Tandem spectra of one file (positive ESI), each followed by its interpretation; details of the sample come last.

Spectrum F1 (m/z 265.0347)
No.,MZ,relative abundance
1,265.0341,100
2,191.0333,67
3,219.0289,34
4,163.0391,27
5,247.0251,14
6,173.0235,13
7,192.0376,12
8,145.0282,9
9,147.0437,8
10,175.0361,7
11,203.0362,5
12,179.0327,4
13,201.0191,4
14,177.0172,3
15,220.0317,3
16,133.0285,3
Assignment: Ion C12H9O7+, likely [M+H]+ of C12H8O7; structure open. Confidence 0.94. It comes off at 191 s.
Peak formulas, by exact mass: m/z 265.0341 C12H9O7+ precursor; m/z 247.0251 C12H7O6+; m/z 219.0289 C11H7O5+; m/z 191.0333 C10H7O4+; m/z 163.0391 C9H7O3+; m/z 147.0437 C9H7O2+; m/z 145.0282 C9H5O2+; m/z 133.0285 C8H5O2+
Structure candidates for C12H8O7 [M+H]+, most likely first: Purpurogallin-4-carboxylic acid, O=C(O)c1cc(O)c(=O)c2c(O)c(O)c(O)cc2c1: 0.13; O=C1CC(O)c2c1oc(=O)c1cc(O)c(O)c(O)c21: 0.03; not listed: 0.84

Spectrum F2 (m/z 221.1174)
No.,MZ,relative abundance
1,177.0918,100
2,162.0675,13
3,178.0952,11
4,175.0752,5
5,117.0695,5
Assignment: Composition C13H17O3+; not identified further. Confidence 1.00. It comes off at 200 s.
Peak formulas, by exact mass: m/z 177.0918 C11H13O2+; m/z 175.0752 C11H11O2+; m/z 162.0675 C10H10O2+•; m/z 117.0695 C9H9+
Structure candidates, most likely first: COc1cc(CCC=O)cc2c1OC(C)C2 as [M+H]+: 0.17; 2-methoxy-6-(oxiran-2-ylmethyl)-4-prop-2-enylphenol, C=CCc1cc(CC2CO2)c(O)c(OC)c1 as [M+H]+: 0.06; 3-(2-hydroxy-3-methoxy-5-prop-2-enylphenyl)propane-1,2-diol, C=CCc1cc(CC(O)CO)c(O)c(OC)c1 as [M+H-H2O]+: 0.05; not listed: 0.72

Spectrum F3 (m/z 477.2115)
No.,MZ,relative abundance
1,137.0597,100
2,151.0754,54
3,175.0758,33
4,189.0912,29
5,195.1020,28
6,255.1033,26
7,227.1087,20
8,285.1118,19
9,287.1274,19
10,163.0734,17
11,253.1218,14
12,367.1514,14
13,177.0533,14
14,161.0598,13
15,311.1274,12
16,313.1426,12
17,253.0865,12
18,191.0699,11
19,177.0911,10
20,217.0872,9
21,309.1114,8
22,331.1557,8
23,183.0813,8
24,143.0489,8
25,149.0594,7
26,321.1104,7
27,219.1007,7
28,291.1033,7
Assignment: Ion C25H33O9+, likely [M+H]+ of C25H32O9; structure open. Confidence 0.93. It comes off at 205 s.
Peak formulas, by exact mass: m/z 331.1557 C19H23O5+; m/z 313.1426 C19H21O4+; m/z 311.1274 C19H19O4+; m/z 287.1274 C17H19O4+; m/z 285.1118 C17H17O4+; m/z 253.1218 C17H17O2+; m/z 253.0865 C16H13O3+; m/z 219.1007 C13H15O3+; m/z 217.0872 C13H13O3+; m/z 195.1020 C11H15O3+; m/z 191.0699 C11H11O3+; m/z 189.0912 C12H13O2+; m/z 183.0813 C13H11O+; m/z 177.0911 C11H13O2+; m/z 175.0758 C11H11O2+; m/z 161.0598 C10H9O2+; m/z 151.0754 C9H11O2+; m/z 149.0594 C9H9O2+; m/z 143.0489 C10H7O+; m/z 137.0597 C8H9O2+

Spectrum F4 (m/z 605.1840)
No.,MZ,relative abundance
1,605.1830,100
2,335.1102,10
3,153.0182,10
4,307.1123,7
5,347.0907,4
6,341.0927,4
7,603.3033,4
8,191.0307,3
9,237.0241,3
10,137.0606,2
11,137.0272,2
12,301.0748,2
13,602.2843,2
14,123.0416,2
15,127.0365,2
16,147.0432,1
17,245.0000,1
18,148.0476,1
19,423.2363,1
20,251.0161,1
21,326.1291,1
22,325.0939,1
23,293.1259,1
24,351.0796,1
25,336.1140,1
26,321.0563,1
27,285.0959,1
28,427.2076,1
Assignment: Composition C27H34NaO14+; not identified further. Confidence 0.95. It comes off at 206 s.
Peak formulas, by exact mass: m/z 605.1830 C27H34NaO14+ precursor; m/z 427.2076 C23H32NaO6+; m/z 347.0907 C19H16NaO5+; m/z 335.1102 C15H20NaO7+; m/z 307.1123 C23H15O+; m/z 251.0161 C9H8NaO7+; m/z 237.0241 C7H9O9+; m/z 153.0182 C7H5O4+; m/z 137.0606 C8H9O2+; m/z 127.0365 C4H8NaO3+; m/z 123.0416 C5H8NaO2+

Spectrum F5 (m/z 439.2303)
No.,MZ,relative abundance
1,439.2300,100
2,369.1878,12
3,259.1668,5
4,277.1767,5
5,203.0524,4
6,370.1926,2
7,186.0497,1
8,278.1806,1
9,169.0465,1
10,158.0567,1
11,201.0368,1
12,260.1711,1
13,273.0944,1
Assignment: Ion C21H36NaO8+, likely [M+Na]+ of C21H36O8; structure open. Likely class: Prenol lipids. Confidence 0.96. It comes off at 219 s.
Peak formulas, by exact mass: m/z 439.2300 C21H36NaO8+ precursor; m/z 369.1878 C17H30NaO7+; m/z 277.1767 C15H26NaO3+; m/z 273.0944 C10H18NaO7+; m/z 259.1668 C15H24NaO2+; m/z 203.0524 C6H12NaO6+; m/z 201.0368 C6H10NaO6+; m/z 169.0465 C6H10NaO4+

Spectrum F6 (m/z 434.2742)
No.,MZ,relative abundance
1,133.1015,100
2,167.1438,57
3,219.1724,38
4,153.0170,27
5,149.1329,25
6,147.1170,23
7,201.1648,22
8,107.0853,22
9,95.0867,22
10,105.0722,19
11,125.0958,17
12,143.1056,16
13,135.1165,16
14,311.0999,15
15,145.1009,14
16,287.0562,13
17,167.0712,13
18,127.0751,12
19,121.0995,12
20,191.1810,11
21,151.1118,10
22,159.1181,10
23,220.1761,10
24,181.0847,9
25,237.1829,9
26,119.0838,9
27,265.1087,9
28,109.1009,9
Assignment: Ion C21H40NO8+, likely [M+NH4]+ of C21H36O8; structure open. Confidence 0.92. It comes off at 219 s.
Peak formulas, by exact mass: m/z 201.1648 C15H21+; m/z 167.1438 C11H19O+; m/z 167.0712 C9H11O3+; m/z 151.1118 C10H15O+; m/z 149.1329 C11H17+; m/z 147.1170 C11H15+; m/z 145.1009 C11H13+; m/z 135.1165 C10H15+; m/z 133.1015 C10H13+; m/z 127.0751 C7H11O2+; m/z 125.0958 C8H13O+; m/z 109.1009 C8H13+; m/z 107.0853 C8H11+

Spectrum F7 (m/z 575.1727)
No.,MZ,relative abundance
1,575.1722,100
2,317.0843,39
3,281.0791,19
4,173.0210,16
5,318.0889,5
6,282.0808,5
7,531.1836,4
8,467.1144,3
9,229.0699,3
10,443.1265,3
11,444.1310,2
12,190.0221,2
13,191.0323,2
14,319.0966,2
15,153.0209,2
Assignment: Ion C26H32NaO13+, likely [M+Na]+ of C26H32O13; structure open. Confidence 0.97. It comes off at 221 s.
Peak formulas, by exact mass: m/z 575.1722 C26H32NaO13+ precursor; m/z 531.1836 C25H32NaO11+; m/z 467.1144 C19H24NaO12+; m/z 317.0843 C11H18NaO9+; m/z 281.0791 C15H14NaO4+; m/z 229.0699 C10H13O6+; m/z 191.0323 C8H8NaO4+; m/z 173.0210 C8H6NaO3+

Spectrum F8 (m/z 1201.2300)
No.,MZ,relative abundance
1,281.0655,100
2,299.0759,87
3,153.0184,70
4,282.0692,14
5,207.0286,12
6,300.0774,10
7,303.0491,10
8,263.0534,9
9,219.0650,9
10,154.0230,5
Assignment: Composition C56H49O30+; not identified further. Likely class: Flavonoids. Confidence 0.99. It comes off at 224 s.
Peak formulas, by exact mass: m/z 303.0491 C15H11O7+; m/z 299.0759 C13H15O8+; m/z 281.0655 C13H13O7+; m/z 219.0650 C12H11O4+; m/z 207.0286 C10H7O5+; m/z 153.0184 C7H5O4+
Structure candidates for C28H24O15 [2M+H]+, most likely first: 2''-O-Galloylquercitrin, CC1OC(Oc2c(-c3ccc(O)c(O)c3)oc3cc(O)cc(O)c3c2=O)C(OC(=O)c2cc(O)c(O)c(O)c2)C(O)C1O: 0.30; not listed: 0.70

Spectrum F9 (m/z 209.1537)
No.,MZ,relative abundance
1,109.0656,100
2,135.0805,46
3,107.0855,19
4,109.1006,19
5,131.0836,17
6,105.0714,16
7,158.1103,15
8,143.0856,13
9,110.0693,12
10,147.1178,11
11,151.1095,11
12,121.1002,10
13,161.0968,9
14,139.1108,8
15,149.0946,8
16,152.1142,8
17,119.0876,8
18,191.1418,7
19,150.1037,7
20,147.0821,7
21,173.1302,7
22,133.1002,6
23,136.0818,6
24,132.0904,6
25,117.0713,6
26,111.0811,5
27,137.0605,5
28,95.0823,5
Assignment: Composition C13H21O2+; not identified further. This ion alone may not settle the call. Confidence 0.98. It comes off at 231 s.
Peak formulas, by exact mass: m/z 161.0968 C11H13O+; m/z 147.1178 C11H15+; m/z 143.0856 C11H11+; m/z 137.0605 C8H9O2+; m/z 135.0805 C9H11O+; m/z 111.0811 C7H11O+; m/z 109.1006 C8H13+; m/z 109.0656 C7H9O+; m/z 107.0855 C8H11+

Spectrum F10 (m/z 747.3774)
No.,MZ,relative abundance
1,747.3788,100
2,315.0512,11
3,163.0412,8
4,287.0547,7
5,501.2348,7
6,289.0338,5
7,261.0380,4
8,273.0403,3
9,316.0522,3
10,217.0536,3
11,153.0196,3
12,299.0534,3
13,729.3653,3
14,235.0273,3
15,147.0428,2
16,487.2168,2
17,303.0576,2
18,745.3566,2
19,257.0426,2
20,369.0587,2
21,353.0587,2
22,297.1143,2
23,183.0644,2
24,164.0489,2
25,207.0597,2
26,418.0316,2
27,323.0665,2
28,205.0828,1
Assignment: Formula only (level 4): C34H48F2N10O7, [M+H]+. It comes off at 241 s.
Peak formulas, by exact mass: m/z 747.3788 C34H49F2N10O7+ precursor; m/z 729.3653 C34H47F2N10O6+; m/z 153.0196 C4H6FO5+

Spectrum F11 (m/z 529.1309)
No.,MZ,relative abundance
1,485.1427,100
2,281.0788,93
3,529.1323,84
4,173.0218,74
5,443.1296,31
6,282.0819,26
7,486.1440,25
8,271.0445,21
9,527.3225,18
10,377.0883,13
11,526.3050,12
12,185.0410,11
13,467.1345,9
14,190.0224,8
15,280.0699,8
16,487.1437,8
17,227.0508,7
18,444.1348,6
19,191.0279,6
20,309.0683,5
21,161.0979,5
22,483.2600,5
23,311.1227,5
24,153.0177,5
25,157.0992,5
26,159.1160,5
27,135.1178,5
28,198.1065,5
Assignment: Ion C24H26NaO12+, likely [M+Na]+ of C24H26O12; structure open. Confidence 0.97. It comes off at 245 s.
Peak formulas, by exact mass: m/z 529.1323 C24H26NaO12+ precursor; m/z 485.1427 C23H26NaO10+; m/z 443.1296 C21H24NaO9+; m/z 377.0883 C18H17O9+; m/z 281.0788 C15H14NaO4+; m/z 271.0445 C11H11O8+; m/z 173.0218 C8H6NaO3+; m/z 159.1160 C12H15+; m/z 153.0177 C7H5O4+; m/z 135.1178 C10H15+

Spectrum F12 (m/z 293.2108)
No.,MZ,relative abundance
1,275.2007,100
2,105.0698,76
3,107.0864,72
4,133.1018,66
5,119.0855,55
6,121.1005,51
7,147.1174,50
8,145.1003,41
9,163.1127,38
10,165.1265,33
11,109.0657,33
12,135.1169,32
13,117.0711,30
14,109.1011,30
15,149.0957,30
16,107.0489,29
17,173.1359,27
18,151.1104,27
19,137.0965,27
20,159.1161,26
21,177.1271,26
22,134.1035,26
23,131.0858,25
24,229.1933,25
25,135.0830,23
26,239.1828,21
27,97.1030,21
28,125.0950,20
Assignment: Composition C18H29O3+; not identified further. Confidence 1.00. It comes off at 252 s.
Peak formulas, by exact mass: m/z 275.2007 C18H27O2+; m/z 177.1271 C12H17O+; m/z 163.1127 C11H15O+; m/z 159.1161 C12H15+; m/z 149.0957 C10H13O+; m/z 147.1174 C11H15+; m/z 137.0965 C9H13O+; m/z 135.1169 C10H15+; m/z 133.1018 C10H13+; m/z 131.0858 C10H11+; m/z 121.1005 C9H13+; m/z 119.0855 C9H11+; m/z 109.1011 C8H13+; m/z 109.0657 C7H9O+; m/z 107.0864 C8H11+; m/z 107.0489 C7H7O+; m/z 105.0698 C8H9+

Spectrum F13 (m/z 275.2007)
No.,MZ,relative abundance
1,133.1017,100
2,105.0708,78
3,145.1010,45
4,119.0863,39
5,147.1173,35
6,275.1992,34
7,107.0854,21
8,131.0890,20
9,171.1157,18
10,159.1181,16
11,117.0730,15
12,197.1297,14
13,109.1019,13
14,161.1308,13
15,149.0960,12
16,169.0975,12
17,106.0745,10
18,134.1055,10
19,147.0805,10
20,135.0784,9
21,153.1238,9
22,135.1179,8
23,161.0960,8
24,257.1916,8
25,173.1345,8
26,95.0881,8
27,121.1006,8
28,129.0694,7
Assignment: Composition C18H27O2+; not identified further. Likely class: Fatty Acyls. Confidence 1.00. Co-elutes with F12, which gives this ion as a fragment: possibly formed in the source. It comes off at 252 s.
Peak formulas, by exact mass: m/z 275.1992 C18H27O2+ precursor; m/z 257.1916 C18H25O+; m/z 161.0960 C11H13O+; m/z 149.0960 C10H13O+; m/z 147.1173 C11H15+; m/z 147.0805 C10H11O+; m/z 145.1010 C11H13+; m/z 135.1179 C10H15+; m/z 133.1017 C10H13+; m/z 129.0694 C10H9+; m/z 121.1006 C9H13+; m/z 119.0863 C9H11+; m/z 109.1019 C8H13+; m/z 107.0854 C8H11+; m/z 105.0708 C8H9+

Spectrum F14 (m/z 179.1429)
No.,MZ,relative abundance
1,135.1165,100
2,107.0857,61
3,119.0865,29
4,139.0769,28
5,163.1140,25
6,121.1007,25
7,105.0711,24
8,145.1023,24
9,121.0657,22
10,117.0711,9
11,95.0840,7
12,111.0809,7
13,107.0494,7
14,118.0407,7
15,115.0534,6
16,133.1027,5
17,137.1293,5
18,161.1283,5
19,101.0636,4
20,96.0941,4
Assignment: Composition C12H19O+; not identified further. Confidence 1.00. It comes off at 263 s.
Peak formulas, by exact mass: m/z 145.1023 C11H13+; m/z 135.1165 C10H15+; m/z 121.1007 C9H13+; m/z 121.0657 C8H9O+; m/z 119.0865 C9H11+; m/z 111.0809 C7H11O+; m/z 107.0857 C8H11+; m/z 107.0494 C7H7O+
Structure candidates for C12H18O [M+H]+, most likely first: Propofol, CC(C)c1cccc(C(C)C)c1O: 0.10; 3-(6,6-dimethyl-2-bicyclo[3.1.1]hept-2-enyl)propanal, CC1(C)C2CC=C(CCC=O)C1C2: 0.07; 1-Adamantyl methyl ketone, CC(=O)C12CC3CC(CC(C3)C1)C2: 0.05; Tricycloekasantal, CC1(CCC=O)C2CC3C(C2)C31C: 0.05; 2-(3-methyl-6-prop-1-en-2-ylcyclohex-2-en-1-yl)acetaldehyde, C=C(C)C1CCC(C)=CC1CC=O: 0.04; not listed: 0.69

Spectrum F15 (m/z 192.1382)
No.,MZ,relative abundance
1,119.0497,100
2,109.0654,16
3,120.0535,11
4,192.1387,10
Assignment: Composition C12H18NO+; not identified further. Likely class: Benzene and substituted derivatives. Confidence 1.00. It comes off at 268 s.
Peak formulas, by exact mass: m/z 192.1387 C12H18NO+ precursor; m/z 119.0497 C8H7O+; m/z 109.0654 C7H9O+

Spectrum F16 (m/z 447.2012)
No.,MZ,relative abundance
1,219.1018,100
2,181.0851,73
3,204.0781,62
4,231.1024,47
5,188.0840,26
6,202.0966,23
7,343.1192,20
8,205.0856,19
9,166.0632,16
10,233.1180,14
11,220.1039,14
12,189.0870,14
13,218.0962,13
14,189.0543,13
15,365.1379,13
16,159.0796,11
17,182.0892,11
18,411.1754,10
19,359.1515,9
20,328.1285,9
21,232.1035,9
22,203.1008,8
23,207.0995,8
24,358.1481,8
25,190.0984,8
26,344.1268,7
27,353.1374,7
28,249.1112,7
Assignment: C24H30O8, seen as [M+H]+; assigned to epiyangambin, COc1cc(C2OCC3C(c4cc(OC)c(OC)c(OC)c4)OCC23)cc(OC)c1OC. Confidence 0.93. It comes off at 299 s.
Peak formulas, by exact mass: m/z 365.1379 C22H21O5+; m/z 353.1374 C21H21O5+; m/z 343.1192 C19H19O6+; m/z 249.1112 C14H17O4+; m/z 233.1180 C14H17O3+; m/z 231.1024 C14H15O3+; m/z 219.1018 C13H15O3+; m/z 205.0856 C12H13O3+; m/z 204.0781 C12H12O3+•; m/z 189.0543 C11H9O3+; m/z 188.0840 C12H12O2+•; m/z 166.0632 C9H10O3+•; m/z 159.0796 C11H11O+
Structure candidates for C24H30O8 [M+H]+, most likely first: epiyangambin, COc1cc(C2OCC3C(c4cc(OC)c(OC)c(OC)c4)OCC23)cc(OC)c1OC: 0.93; not listed: 0.07

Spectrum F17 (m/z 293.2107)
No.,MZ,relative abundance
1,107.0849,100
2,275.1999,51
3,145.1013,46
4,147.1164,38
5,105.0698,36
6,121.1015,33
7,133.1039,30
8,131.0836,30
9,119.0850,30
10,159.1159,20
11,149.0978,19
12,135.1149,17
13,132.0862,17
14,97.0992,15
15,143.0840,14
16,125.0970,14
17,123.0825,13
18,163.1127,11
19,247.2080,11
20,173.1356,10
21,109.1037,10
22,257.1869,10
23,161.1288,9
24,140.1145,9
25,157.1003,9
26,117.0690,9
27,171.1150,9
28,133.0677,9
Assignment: Composition C18H29O3+; not identified further. Confidence 1.00. It comes off at 310 s.
Peak formulas, by exact mass: m/z 275.1999 C18H27O2+; m/z 163.1127 C11H15O+; m/z 147.1164 C11H15+; m/z 145.1013 C11H13+; m/z 125.0970 C8H13O+; m/z 121.1015 C9H13+; m/z 119.0850 C9H11+; m/z 107.0849 C8H11+; m/z 105.0698 C8H9+

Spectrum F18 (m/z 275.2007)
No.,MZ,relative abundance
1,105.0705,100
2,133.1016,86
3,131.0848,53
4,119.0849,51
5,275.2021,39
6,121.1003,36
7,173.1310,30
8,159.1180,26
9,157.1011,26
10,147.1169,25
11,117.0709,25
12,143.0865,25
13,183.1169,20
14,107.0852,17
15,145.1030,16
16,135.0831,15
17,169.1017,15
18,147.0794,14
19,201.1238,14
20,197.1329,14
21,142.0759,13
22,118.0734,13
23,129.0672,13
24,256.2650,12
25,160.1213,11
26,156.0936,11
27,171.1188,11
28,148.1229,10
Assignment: Composition C18H27O2+; not identified further. Confidence 0.99. It comes off at 316 s.
Peak formulas, by exact mass: m/z 275.2021 C18H27O2+ precursor; m/z 197.1329 C15H17+; m/z 159.1180 C12H15+; m/z 157.1011 C12H13+; m/z 156.0936 C12H12+•; m/z 147.1169 C11H15+; m/z 143.0865 C11H11+; m/z 133.1016 C10H13+; m/z 131.0848 C10H11+; m/z 119.0849 C9H11+; m/z 117.0709 C9H9+; m/z 107.0852 C8H11+; m/z 105.0705 C8H9+

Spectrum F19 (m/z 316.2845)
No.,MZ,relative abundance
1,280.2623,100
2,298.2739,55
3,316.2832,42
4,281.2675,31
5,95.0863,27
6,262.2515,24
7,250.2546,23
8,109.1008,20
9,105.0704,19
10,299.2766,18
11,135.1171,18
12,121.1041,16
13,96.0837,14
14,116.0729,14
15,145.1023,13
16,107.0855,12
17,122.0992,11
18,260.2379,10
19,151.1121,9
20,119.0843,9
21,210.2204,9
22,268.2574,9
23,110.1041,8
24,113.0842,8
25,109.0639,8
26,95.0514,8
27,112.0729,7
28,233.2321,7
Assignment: Composition C18H38NO3+; not identified further. Confidence 0.97. It comes off at 320 s.
Peak formulas, by exact mass: m/z 316.2832 C18H38NO3+ precursor; m/z 298.2739 C18H36NO2+; m/z 280.2623 C18H34NO+; m/z 151.1121 C10H15O+; m/z 145.1023 C11H13+; m/z 135.1171 C10H15+; m/z 109.1008 C8H13+; m/z 107.0855 C8H11+; m/z 105.0704 C8H9+; m/z 95.0863 C7H11+

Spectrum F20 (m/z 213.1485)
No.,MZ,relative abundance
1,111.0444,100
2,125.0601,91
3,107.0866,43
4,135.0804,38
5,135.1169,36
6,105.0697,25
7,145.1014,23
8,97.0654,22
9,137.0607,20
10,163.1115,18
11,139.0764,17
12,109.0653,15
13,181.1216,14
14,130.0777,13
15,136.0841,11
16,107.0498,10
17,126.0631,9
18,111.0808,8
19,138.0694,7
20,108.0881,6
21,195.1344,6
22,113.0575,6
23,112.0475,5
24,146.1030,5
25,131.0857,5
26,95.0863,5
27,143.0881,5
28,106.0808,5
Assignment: Ion C12H21O3+, likely [M+H]+ of C12H20O3; structure open. Confidence 0.92. It comes off at 328 s.
Peak formulas, by exact mass: m/z 181.1216 C11H17O2+; m/z 163.1115 C11H15O+; m/z 145.1014 C11H13+; m/z 139.0764 C8H11O2+; m/z 135.1169 C10H15+; m/z 135.0804 C9H11O+; m/z 131.0857 C10H11+; m/z 130.0777 C10H10+•; m/z 125.0601 C7H9O2+; m/z 111.0808 C7H11O+; m/z 111.0444 C6H7O2+; m/z 109.0653 C7H9O+; m/z 107.0866 C8H11+; m/z 107.0498 C7H7O+; m/z 105.0697 C8H9+; m/z 97.0654 C6H9O+; m/z 95.0863 C7H11+

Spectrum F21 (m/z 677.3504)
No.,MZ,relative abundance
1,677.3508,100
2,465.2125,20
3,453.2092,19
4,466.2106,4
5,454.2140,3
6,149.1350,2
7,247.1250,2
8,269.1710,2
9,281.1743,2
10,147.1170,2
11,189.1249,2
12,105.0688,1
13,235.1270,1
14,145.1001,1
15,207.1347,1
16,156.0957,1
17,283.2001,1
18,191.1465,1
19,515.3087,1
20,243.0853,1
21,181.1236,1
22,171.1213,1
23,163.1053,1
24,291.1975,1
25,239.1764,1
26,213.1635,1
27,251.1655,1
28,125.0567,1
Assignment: Unknown. It comes off at 333 s.

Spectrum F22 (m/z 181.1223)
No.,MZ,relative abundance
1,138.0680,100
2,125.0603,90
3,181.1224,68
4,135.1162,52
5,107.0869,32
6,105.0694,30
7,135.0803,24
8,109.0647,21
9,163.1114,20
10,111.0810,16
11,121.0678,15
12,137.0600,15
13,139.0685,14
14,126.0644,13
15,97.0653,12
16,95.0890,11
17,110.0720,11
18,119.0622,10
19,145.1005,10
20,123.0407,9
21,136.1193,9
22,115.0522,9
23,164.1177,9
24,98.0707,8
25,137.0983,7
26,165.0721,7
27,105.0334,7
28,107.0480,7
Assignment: Composition C11H17O2+; not identified further. Confidence 0.99. It comes off at 335 s.
Peak formulas, by exact mass: m/z 181.1224 C11H17O2+ precursor; m/z 163.1114 C11H15O+; m/z 145.1005 C11H13+; m/z 138.0680 C8H10O2+•; m/z 137.0600 C8H9O2+; m/z 135.1162 C10H15+; m/z 135.0803 C9H11O+; m/z 125.0603 C7H9O2+; m/z 111.0810 C7H11O+; m/z 109.0647 C7H9O+; m/z 105.0694 C8H9+; m/z 97.0653 C6H9O+

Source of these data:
Organism or sample type: Acer (maple)
Instrument: maXis
Extract: dichloromethane-methanol (2:1)
Material: maple leaves
Method: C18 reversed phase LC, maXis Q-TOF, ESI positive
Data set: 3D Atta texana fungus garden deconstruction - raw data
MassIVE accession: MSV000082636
